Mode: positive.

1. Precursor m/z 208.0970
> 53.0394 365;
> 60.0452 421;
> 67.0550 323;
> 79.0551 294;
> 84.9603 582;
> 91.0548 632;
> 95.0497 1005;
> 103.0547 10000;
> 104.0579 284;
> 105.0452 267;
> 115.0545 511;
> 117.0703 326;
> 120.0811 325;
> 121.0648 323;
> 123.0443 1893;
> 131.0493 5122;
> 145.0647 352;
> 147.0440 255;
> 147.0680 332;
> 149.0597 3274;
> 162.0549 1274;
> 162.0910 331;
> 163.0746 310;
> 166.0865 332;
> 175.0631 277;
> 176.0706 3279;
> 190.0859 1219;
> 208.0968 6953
Ion formula C11H14NO3+; adduct and structure open. (p = 0.98). Eluted at 3.8 min. CE 60.

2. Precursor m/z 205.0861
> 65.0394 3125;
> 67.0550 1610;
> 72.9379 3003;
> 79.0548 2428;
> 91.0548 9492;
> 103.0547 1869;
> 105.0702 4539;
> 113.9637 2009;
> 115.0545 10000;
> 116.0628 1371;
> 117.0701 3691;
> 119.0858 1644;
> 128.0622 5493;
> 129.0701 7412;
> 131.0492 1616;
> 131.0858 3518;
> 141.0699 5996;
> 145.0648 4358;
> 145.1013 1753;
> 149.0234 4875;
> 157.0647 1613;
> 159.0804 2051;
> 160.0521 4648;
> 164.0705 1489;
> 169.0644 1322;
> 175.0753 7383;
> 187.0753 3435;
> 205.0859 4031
Main product ions: 115.0545 C9H7+, 91.0548 C7H7+. Ion formula C12H13O3+; adduct and structure open. (p = 0.99). Eluted at 3.8 min. CE 60.

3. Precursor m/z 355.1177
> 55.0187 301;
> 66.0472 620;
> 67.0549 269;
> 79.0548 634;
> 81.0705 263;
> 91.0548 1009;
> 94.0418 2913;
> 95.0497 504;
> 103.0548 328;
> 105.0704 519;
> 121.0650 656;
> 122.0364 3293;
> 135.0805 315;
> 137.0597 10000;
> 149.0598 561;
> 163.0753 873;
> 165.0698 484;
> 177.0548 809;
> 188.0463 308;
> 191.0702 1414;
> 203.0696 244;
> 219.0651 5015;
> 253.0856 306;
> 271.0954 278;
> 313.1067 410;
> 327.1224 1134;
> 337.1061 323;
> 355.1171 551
Fragments: 219.0651 C12H11O4+, 137.0597 C8H9O2+. Ion formula C20H19O6+; adduct and structure open. (p = 0.96). Eluted at 3.8 min. CE 60.

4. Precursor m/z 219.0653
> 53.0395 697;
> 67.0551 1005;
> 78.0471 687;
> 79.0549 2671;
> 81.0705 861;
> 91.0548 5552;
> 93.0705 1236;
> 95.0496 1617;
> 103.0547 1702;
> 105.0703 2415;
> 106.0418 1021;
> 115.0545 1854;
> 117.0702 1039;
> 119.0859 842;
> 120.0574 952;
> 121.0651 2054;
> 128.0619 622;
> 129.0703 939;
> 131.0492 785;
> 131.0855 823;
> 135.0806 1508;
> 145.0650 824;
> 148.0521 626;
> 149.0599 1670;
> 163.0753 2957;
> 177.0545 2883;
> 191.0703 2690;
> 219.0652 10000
Fragment formulas: 191.0703 C11H11O3+, 177.0545 C10H9O3+, 163.0753 C10H11O2+, 105.0703 C8H9+, 91.0548 C7H7+, 79.0549 C6H7+. Ion formula C12H11O4+; adduct and structure open. (p = 0.99). Eluted at 3.9 min. CE 60.

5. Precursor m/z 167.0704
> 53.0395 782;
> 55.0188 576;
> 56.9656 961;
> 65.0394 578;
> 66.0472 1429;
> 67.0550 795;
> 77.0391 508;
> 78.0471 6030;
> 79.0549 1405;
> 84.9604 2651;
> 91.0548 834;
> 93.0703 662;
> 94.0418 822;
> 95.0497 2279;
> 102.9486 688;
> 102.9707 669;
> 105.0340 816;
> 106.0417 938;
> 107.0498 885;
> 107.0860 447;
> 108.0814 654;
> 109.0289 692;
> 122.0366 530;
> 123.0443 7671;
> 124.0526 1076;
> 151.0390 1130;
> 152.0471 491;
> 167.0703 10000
Peaks explained: 123.0443 C7H7O2+, 95.0497 C6H7O+, 79.0549 C6H7+. Ion formula C9H11O3+; adduct and structure open. (p = 0.99). Eluted at 3.9 min. CE 60.

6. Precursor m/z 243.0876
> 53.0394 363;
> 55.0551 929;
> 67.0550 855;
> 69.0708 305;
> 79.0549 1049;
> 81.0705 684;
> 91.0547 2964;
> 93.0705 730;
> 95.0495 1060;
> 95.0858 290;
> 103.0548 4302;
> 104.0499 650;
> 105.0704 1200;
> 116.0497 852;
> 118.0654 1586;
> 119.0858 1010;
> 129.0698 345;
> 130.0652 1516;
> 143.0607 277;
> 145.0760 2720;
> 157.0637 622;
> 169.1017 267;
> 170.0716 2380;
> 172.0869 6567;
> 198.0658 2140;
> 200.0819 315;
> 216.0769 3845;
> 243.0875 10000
Assigned ions: 216.0769 C11H10N3O2+, 172.0869 C10H10N3+, 103.0548 C8H7+. C12H10N4O2, seen as [M+H]+; assigned to lumichrome, Cc1cc2nc3[nH]c(=O)[nH]c(=O)c3nc2cc1C. (p = 0.94). Eluted at 3.9 min. CE 60.
Structure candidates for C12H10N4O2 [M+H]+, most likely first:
- 94% lumichrome, Cc1cc2nc3[nH]c(=O)[nH]c(=O)c3nc2cc1C
- 6% not listed

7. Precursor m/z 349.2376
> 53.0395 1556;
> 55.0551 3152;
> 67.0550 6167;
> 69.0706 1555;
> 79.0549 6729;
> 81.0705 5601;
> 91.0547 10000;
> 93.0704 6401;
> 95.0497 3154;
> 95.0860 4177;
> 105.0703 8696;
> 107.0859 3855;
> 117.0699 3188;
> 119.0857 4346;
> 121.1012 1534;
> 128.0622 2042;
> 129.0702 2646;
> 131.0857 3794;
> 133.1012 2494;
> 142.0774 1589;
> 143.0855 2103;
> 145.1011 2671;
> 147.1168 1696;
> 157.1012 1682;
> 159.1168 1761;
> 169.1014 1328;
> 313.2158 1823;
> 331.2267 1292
Main product ions: 105.0703 C8H9+, 91.0547 C7H7+. Ion formula C21H33O4+; adduct and structure open. (p = 1.00). Eluted at 3.9 min. CE 60.

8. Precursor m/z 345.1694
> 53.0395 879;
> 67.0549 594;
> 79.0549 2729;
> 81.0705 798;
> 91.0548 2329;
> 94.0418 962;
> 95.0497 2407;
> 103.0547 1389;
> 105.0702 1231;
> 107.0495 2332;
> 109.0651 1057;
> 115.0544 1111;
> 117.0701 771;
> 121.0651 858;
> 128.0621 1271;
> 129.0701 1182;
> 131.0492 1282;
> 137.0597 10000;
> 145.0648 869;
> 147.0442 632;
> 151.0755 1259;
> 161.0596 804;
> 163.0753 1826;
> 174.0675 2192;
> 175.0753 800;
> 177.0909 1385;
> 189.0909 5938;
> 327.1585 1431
Assigned ions: 189.0909 C12H13O2+, 137.0597 C8H9O2+, 79.0549 C6H7+. Ion formula C20H25O5+; adduct and structure open. (p = 0.99). Eluted at 4.0 min. CE 60.

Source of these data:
Organism or sample type: Rattus norvegicus
Mass spectrometer: Thermo Q Exactive Orbitrap
Time: 2 weeks
Material: feces
Health: CCl4-induced liver fibrosis
Treatment: Rhododendron molle extract
Dose: 0.315 g/kg body weight
Sample: chromatography: Reversed phase; ACQUITY UPLC HSS T3 (100 x 2.1mm, 1.8um)
Dataset: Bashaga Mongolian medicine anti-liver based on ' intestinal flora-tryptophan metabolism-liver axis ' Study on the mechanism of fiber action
